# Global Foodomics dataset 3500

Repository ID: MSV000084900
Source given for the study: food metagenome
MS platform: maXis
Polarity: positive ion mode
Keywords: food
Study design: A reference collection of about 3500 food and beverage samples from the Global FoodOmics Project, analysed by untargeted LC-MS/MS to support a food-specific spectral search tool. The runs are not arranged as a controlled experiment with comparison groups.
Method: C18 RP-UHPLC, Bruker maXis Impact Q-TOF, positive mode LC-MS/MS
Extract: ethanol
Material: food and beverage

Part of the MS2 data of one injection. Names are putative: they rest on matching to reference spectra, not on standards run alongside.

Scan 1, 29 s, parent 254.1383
195.0659 | 5 "C10H11O4+ (loss of C3H9N)",
177.0554 | 8 "C10H9O3+ (loss of C3H11NO)",
166.0498 | 3,
163.0373 | 3,
154.0556 | 2,
153.0541 | 100 "C8H9O3+ (loss of C5H11NO)",
151.0730 | 3,
150.0643 | 3,
149.0584 | 60,
145.0270 | 2,
135.0427 | 3,
134.0359 | 4,
126.0622 | 3,
125.0608 | 34,
121.0649 | 6 "C8H9O+ (loss of C5H11NO3)",
119.0496 | 7 "C8H7O+ (loss of C5H13NO3)",
111.0437 | 7 "C6H7O2+ (loss of C7H13NO2)",
110.0359 | 2,
94.0377 | 3,
93.0334 | 14 "C6H5O+ (loss of C7H15NO3)",
91.0547 | 3
Interpretation: The ion is C13H20NO4+.

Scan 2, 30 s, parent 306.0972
306.0968 | 34 "C15H16NO6+ precursor",
169.0687 | 8,
168.0655 | 100 "C8H10NO3+ (loss of C7H6O3)",
165.0427 | 5,
163.0366 | 5,
151.0376 | 3,
150.0542 | 6 "C8H8NO2+ (loss of C7H8O4)",
140.0405 | 3,
139.0384 | 40 "C7H7O3+ (loss of C8H9NO3)",
138.0541 | 11 "C7H8NO2+ (loss of C8H8O4)",
133.0282 | 6 "C8H5O2+ (loss of C7H11NO4)",
123.0437 | 3,
122.0607 | 11 "C7H8NO+ (loss of C8H8O5)",
111.0429 | 3
Interpretation: C15H16NO6+; most likely C15H15NO6 as [M+H]+. No structure assigned.
Candidates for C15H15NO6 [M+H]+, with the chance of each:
  15% Nc1c(O)cc(C2Oc3cc(O)cc(O)c3CC2O)cc1O
  4% Nc1cc(C2Oc3cc(O)cc(O)c3CC2O)cc(O)c1O (in silico)
  81% other

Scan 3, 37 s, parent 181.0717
181.0715 | 47 "C7H9N4O2+ precursor",
163.0604 | 16 "C7H7N4O+ (loss of H2O)",
139.0690 | 8,
138.0657 | 100 "C6H8N3O+ (loss of HNCO)",
137.0812 | 10 "C6H9N4+ (loss of CO2)",
135.0663 | 9 "C6H7N4+ (loss of CH2O2)",
123.0427 | 18 "C5H5N3O+•",
122.0596 | 10,
113.0348 | 7 "C4H5N2O2+ (loss of C3H4N2)",
110.0713 | 24 "C5H8N3+ (loss of C2HNO2)",
109.0404 | 3 "C5H5N2O+ (loss of C2H4N2O)",
108.0558 | 9 "C5H6N3+ (loss of C2H3NO2)",
83.0603 | 5 "C4H7N2+ (loss of C3H2N2O2)"
Interpretation: Putatively Theobromine (C7H8N4O2, [M+H]+): Cn1cnc2c1c(=O)[nH]c(=O)n2C. Compound class: Organoheterocyclic compounds / Imidazopyrimidines.

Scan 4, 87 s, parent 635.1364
622.0263 | 7,
531.0802 | 4,
393.0478 | 7,
381.0490 | 7,
363.0414 | 13,
344.0650 | 7,
335.0580 | 10 "C10H16NaO11+",
330.0647 | 20,
329.0633 | 100,
309.0901 | 4 "C22H13O2+",
307.0836 | 8,
261.0263 | 4,
141.0466 | 4,
140.0406 | 5,
139.0373 | 33 "C5H8NaO3+"
Interpretation: The ion is C30H28NaO14+. Likely class: Flavonoids.

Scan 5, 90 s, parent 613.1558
308.0845 | 7,
307.0806 | 43 "C15H15O7+",
289.0702 | 7 "C15H13O6+",
223.0594 | 4 "C11H11O5+",
181.0489 | 16 "C9H9O4+",
169.0489 | 8 "C8H9O4+",
163.0378 | 9 "C9H7O3+",
151.0383 | 8 "C8H7O3+",
140.0410 | 9,
139.0387 | 100 "C7H7O3+"
Interpretation: The ion is C30H29O14+. Likely class: Flavonoids.
Candidates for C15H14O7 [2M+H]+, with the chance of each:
  30% Epigallocatechin, Oc1cc(O)c2c(c1)OC(c1cc(O)c(O)c(O)c1)C(O)C2
  70% other

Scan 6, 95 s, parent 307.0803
223.0594 | 5 "C11H11O5+ (loss of C4H4O2)",
217.0475 | 12,
195.0659 | 13 "C10H11O4+ (loss of C5H4O3)",
177.0556 | 9,
163.0389 | 28 "C9H7O3+ (loss of C6H8O4)",
159.0448 | 9,
153.0179 | 6,
139.0387 | 100 "C7H7O3+ (loss of C8H8O4)",
135.0451 | 5
Interpretation: Putatively Epigallocatechin (C15H14O7, [M+H]+): Oc1cc(O)c2c(c1)OC(c1cc(O)c(O)c(O)c1)C(O)C2

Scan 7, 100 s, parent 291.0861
207.0655 | 8 "C11H11O4+ (loss of C4H4O2)",
189.0577 | 4,
179.0680 | 4,
177.0554 | 4 "C10H9O3+ (loss of C5H6O3)",
165.0528 | 6,
161.0594 | 17 "C10H9O2+ (loss of C5H6O4)",
147.0432 | 39 "C9H7O2+ (loss of C6H8O4)",
143.0468 | 7,
139.0390 | 100 "C7H7O3+ (loss of C8H8O3)",
137.0226 | 6 "C7H5O3+ (loss of C8H10O3)",
123.0428 | 44,
119.0499 | 8 "C8H7O+ (loss of C7H8O5)"
Interpretation: Neutral formula C15H14O6 ([M+H]+); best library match epicatechin, SMILES Oc1cc(O)c2c(c1)OC(c1ccc(O)c(O)c1)C(O)C2. The isomer 3`,4,4`,5,7-Pentahydroxyflavan (Oc1cc(O)c2c(c1)OC(c1ccc(O)c(O)c1)CC2O) fits about as well. Belongs to Phenylpropanoids and polyketides / Flavonoids.

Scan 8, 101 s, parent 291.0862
207.0654 | 14 "C11H11O4+ (loss of C4H4O2)",
189.0538 | 4 "C11H9O3+ (loss of C4H6O3)",
179.0690 | 6 "C10H11O3+ (loss of C5H4O3)",
177.0545 | 3 "C10H9O3+ (loss of C5H6O3)",
165.0556 | 7,
163.0397 | 2 "C9H7O3+ (loss of C6H8O3)",
161.0602 | 17 "C10H9O2+ (loss of C5H6O4)",
151.0381 | 2 "C8H7O3+ (loss of C7H8O3)",
147.0431 | 30 "C9H7O2+ (loss of C6H8O4)",
143.0496 | 4 "C10H7O+ (loss of C5H8O5)",
140.0423 | 5,
139.0385 | 100 "C7H7O3+ (loss of C8H8O3)",
124.0463 | 4,
123.0437 | 65 "C7H7O2+ (loss of C8H8O4)",
119.0488 | 8 "C8H7O+ (loss of C7H8O5)",
111.0437 | 3 "C6H7O2+ (loss of C9H8O4)"
Interpretation: Level 2: epicatechin | C15H14O6 | [M+H]+ | Oc1cc(O)c2c(c1)OC(c1ccc(O)c(O)c1)C(O)C2 Could also be 3`,4,4`,5,7-Pentahydroxyflavan (Oc1cc(O)c2c(c1)OC(c1ccc(O)c(O)c1)CC2O).

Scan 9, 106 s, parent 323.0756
263.0536 | 11 "C13H11O6+ (loss of C2H4O2)",
259.0608 | 17 "C14H11O5+ (loss of CH2O2 + H2O)",
245.0434 | 28 "C13H9O5+ (loss of C2H6O3)",
241.0487 | 12 "C14H9O4+ (loss of CH6O4)",
235.0596 | 7 "C12H11O5+ (loss of C3H4O3)",
219.0626 | 5,
218.0522 | 13,
217.0486 | 100 "C12H9O4+ (loss of C3H6O4)",
215.0687 | 6 "C13H11O3+ (loss of C2H4O5)",
213.0554 | 5 "C13H9O3+ (loss of C2H6O5)",
191.0707 | 17 "C11H11O3+ (loss of C4H4O5)",
189.0551 | 34 "C11H9O3+ (loss of C4H6O5)",
173.0613 | 5,
163.0392 | 56 "C9H7O3+ (loss of C6H8O5)",
161.0608 | 7,
161.0255 | 5,
151.0383 | 10 "C8H7O3+ (loss of C7H8O5)",
150.0300 | 6,
139.0383 | 82 "C7H7O3+ (loss of C8H8O5)",
135.0433 | 5 "C8H7O2+ (loss of C7H8O6)",
133.0617 | 6
Interpretation: C15H15O8+; most likely C15H14O8 as [M+H]+. No structure assigned.
Candidates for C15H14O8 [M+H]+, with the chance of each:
  20% O=C(O)CC1OC(=O)C=C1C1Oc2cc(O)cc(O)c2CC1O
  10% O=C(O)CC12OC(=O)CC1OC1Cc3c(O)cc(O)cc3OC12
  4% O=C1C=C(C2Oc3cc(O)cc(O)c3CC2O)CC(C(=O)O)O1
  66% other

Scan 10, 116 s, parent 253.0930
253.0956 | 5 "C10H13N4O4+ precursor",
208.0899 | 12,
207.0883 | 100 "C9H11N4O2+ (loss of CH2O2)",
163.0944 | 7,
150.0666 | 50 "C7H8N3O+ (loss of C3H5NO3)",
134.0629 | 5,
122.0723 | 10
Interpretation: C10H13N4O4+; most likely C10H12N4O4 as [M+H]+. No structure assigned.
Candidates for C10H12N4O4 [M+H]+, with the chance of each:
  19% 2-(1,3,7-trimethyl-2,6-dioxopurin-8-yl)acetic acid, Cn1c(=O)c2c(nc(CC(=O)O)n2C)n(C)c1=O
  10% CC(C(=O)O)c1nc2c([nH]1)c(=O)n(C)c(=O)n2C (in silico)
  4% 2-(1,3,9-trimethyl-2,6-dioxopurin-8-yl)acetic acid, Cn1c(=O)c2nc(CC(=O)O)n(C)c2n(C)c1=O
  67% other

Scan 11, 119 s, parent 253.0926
253.0922 | 8 "C10H13N4O4+ precursor",
208.0901 | 10,
207.0869 | 100 "C9H11N4O2+ (loss of CH2O2)",
150.0656 | 48 "C7H8N3O+ (loss of C3H5NO3)",
134.0709 | 4 "C7H8N3+ (loss of C3H5NO4)",
122.0707 | 11 "C6H8N3+ (loss of C4H5NO4)",
105.0349 | 3
Interpretation: C10H13N4O4+; most likely C10H12N4O4 as [M+H]+. No structure assigned. Likely class: Imidazopyrimidines.
Candidates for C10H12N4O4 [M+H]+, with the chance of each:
  19% 2-(1,3,7-trimethyl-2,6-dioxopurin-8-yl)acetic acid, Cn1c(=O)c2c(nc(CC(=O)O)n2C)n(C)c1=O
  10% CC(C(=O)O)c1nc2c([nH]1)c(=O)n(C)c(=O)n2C (in silico)
  4% 2-(1,3,9-trimethyl-2,6-dioxopurin-8-yl)acetic acid, Cn1c(=O)c2nc(CC(=O)O)n(C)c2n(C)c1=O
  67% other

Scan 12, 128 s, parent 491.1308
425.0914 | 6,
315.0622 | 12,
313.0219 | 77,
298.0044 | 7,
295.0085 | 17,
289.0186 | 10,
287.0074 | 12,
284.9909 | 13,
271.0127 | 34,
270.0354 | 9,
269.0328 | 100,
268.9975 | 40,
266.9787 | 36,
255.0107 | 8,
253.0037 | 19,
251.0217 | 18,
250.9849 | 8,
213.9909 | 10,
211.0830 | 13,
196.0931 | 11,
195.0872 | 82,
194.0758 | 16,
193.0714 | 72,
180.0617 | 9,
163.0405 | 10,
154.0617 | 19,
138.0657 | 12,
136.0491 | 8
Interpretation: Unknown.

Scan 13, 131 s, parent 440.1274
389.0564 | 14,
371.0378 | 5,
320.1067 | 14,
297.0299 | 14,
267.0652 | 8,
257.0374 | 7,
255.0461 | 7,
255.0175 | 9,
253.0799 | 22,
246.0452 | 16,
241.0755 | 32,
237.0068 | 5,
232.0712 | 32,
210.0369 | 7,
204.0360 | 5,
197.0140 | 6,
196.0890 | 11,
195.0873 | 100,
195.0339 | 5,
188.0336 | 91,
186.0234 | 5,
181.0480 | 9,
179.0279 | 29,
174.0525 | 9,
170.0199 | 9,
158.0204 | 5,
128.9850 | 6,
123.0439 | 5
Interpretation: No confident match or formula.

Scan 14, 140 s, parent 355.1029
164.0399 | 6,
163.0390 | 100 "C9H7O3+ (loss of C7H12O6)",
145.0289 | 14 "C9H5O2+",
135.0433 | 19 "C8H7O2+",
117.0352 | 7
Interpretation: C16H18O9, seen as [M+H]+. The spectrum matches Chlorogenic Acid, O=C(C=Cc1ccc(O)c(O)c1)OC1CC(O)(C(=O)O)CC(O)C1O (MSI level 2). Could also be Cryptochlorogenic acid (O=C(C=Cc1ccc(O)c(O)c1)OC1C(O)CC(O)(C(=O)O)CC1O). Belongs to Organooxygen compounds.

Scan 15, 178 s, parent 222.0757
222.0792 | 4,
205.0738 | 4,
204.0658 | 100 "C11H10NO3+ (loss of H2O)",
186.0558 | 13,
176.0709 | 13 "C10H10NO2+ (loss of CH2O2)",
166.0526 | 9,
153.0395 | 10,
148.0745 | 49 "C9H10NO+ (loss of C2H2O3)",
148.0397 | 7 "C8H6NO2+ (loss of C3H6O2)",
136.0381 | 14 "C7H6NO2+ (loss of C4H6O2)",
130.0648 | 18 "C9H8N+ (loss of C2H4O4)",
122.0591 | 4,
120.0799 | 7 "C8H10N+ (loss of C3H2O4)"
Interpretation: C11H12NO4+; most likely C11H11NO4 as [M+H]+. No structure assigned.
Candidates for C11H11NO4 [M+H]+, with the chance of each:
  15% 2-hydroxy-5-(2-methylprop-2-enoylamino)benzoic acid, C=C(C)C(=O)Nc1ccc(O)c(C(=O)O)c1
  5% O=C1CCCNc2cc(C(=O)O)ccc2O1
  4% 5-[[(E)-but-2-enoyl]amino]-2-hydroxybenzoic acid, CC=CC(=O)Nc1ccc(O)c(C(=O)O)c1
  76% other

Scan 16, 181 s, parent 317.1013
317.0989 | 3 "C17H17O6+ precursor",
207.0635 | 11 "C11H11O4+ (loss of C6H6O2)",
195.0649 | 3,
179.0709 | 8 "C10H11O3+ (loss of C7H6O3)",
177.0522 | 4,
166.0581 | 11,
165.0542 | 100 "C9H9O3+ (loss of C8H8O3)",
161.0584 | 7,
153.0547 | 6 "C8H9O3+ (loss of C9H8O3)",
147.0432 | 27 "C9H7O2+ (loss of C8H10O4)",
143.0492 | 3 "C10H7O+ (loss of C7H10O5)",
137.0576 | 3,
123.0437 | 45 "C7H7O2+ (loss of C10H10O4)",
119.0501 | 6,
69.0360 | 4
Interpretation: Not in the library, but it fragments like 3`,4,4`,5,7-Pentahydroxyflavan (Oc1cc(O)c2c(c1)OC(c1ccc(O)c(O)c1)CC2O) offset by +26.0157 = +C2H2. (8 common, 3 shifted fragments) So [M+H]+ of C17H16O6. Suggests C2H2 more (two carbons and a double bond). Treat the relationship as a lead only.

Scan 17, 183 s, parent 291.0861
207.0649 | 12 "C11H11O4+ (loss of C4H4O2)",
189.0541 | 5 "C11H9O3+ (loss of C4H6O3)",
179.0701 | 7 "C10H11O3+ (loss of C5H4O3)",
177.0540 | 3 "C10H9O3+ (loss of C5H6O3)",
165.0543 | 7 "C9H9O3+ (loss of C6H6O3)",
163.0387 | 3 "C9H7O3+ (loss of C6H8O3)",
161.0595 | 17 "C10H9O2+ (loss of C5H6O4)",
148.0473 | 2,
147.0436 | 31 "C9H7O2+ (loss of C6H8O4)",
143.0488 | 5 "C10H7O+ (loss of C5H8O5)",
140.0420 | 5,
139.0385 | 100 "C7H7O3+ (loss of C8H8O3)",
137.0235 | 3 "C7H5O3+ (loss of C8H10O3)",
124.0472 | 4,
123.0438 | 66 "C7H7O2+ (loss of C8H8O4)",
119.0488 | 8 "C8H7O+ (loss of C7H8O5)",
111.0436 | 3 "C6H7O2+ (loss of C9H8O4)"
Interpretation: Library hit: epicatechin; C15H14O6; [M+H]+; Oc1cc(O)c2c(c1)OC(c1ccc(O)c(O)c1)C(O)C2. Alternative with the same formula: 3`,4,4`,5,7-Pentahydroxyflavan (Oc1cc(O)c2c(c1)OC(c1ccc(O)c(O)c1)CC2O).

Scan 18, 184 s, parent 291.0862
207.0650 | 12 "C11H11O4+ (loss of C4H4O2)",
189.0544 | 6 "C11H9O3+ (loss of C4H6O3)",
179.0700 | 7 "C10H11O3+ (loss of C5H4O3)",
177.0545 | 3 "C10H9O3+ (loss of C5H6O3)",
165.0541 | 7 "C9H9O3+ (loss of C6H6O3)",
163.0383 | 3 "C9H7O3+ (loss of C6H8O3)",
161.0594 | 19 "C10H9O2+ (loss of C5H6O4)",
151.0386 | 2 "C8H7O3+ (loss of C7H8O3)",
148.0468 | 2,
147.0437 | 31 "C9H7O2+ (loss of C6H8O4)",
143.0487 | 6 "C10H7O+ (loss of C5H8O5)",
140.0422 | 6,
139.0386 | 100 "C7H7O3+ (loss of C8H8O3)",
137.0228 | 3 "C7H5O3+ (loss of C8H10O3)",
124.0470 | 4,
123.0437 | 65 "C7H7O2+ (loss of C8H8O4)",
119.0488 | 8 "C8H7O+ (loss of C7H8O5)",
115.0541 | 2 "C9H7+ (loss of C6H8O6)",
111.0436 | 3 "C6H7O2+ (loss of C9H8O4)"
Interpretation: [M+H]+, C15H14O6, Oc1cc(O)c2c(c1)OC(c1ccc(O)c(O)c1)C(O)C2, epicatechin [level 2] Ambiguous: 3`,4,4`,5,7-Pentahydroxyflavan (Oc1cc(O)c2c(c1)OC(c1ccc(O)c(O)c1)CC2O) fits too.

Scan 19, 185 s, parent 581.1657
292.0893 | 17,
291.0859 | 88 "C15H15O6+",
273.0763 | 4 "C15H13O5+",
249.0762 | 2,
208.0672 | 2,
207.0640 | 11 "C11H11O4+",
181.0478 | 2,
169.0492 | 4,
166.0561 | 2,
165.0540 | 25 "C9H9O3+",
163.0385 | 3,
161.0594 | 3,
151.0375 | 4,
147.0430 | 9 "C9H7O2+",
140.0406 | 9,
139.0385 | 100 "C7H7O3+",
124.0466 | 2,
123.0437 | 31 "C7H7O2+"
Interpretation: The ion is C30H29O12+. Likely class: Flavonoids.

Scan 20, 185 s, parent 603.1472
347.0473 | 6,
343.0520 | 4,
331.0804 | 4 "C17H15O7+",
323.1420 | 4,
315.0753 | 4,
314.0710 | 27,
313.0674 | 100 "C15H14NaO6+",
311.0586 | 4,
292.0875 | 4,
250.1073 | 4,
165.0549 | 4 "C9H9O3+",
140.0424 | 5,
139.0388 | 26 "C7H7O3+"
Interpretation: The ion is C30H28NaO12+.
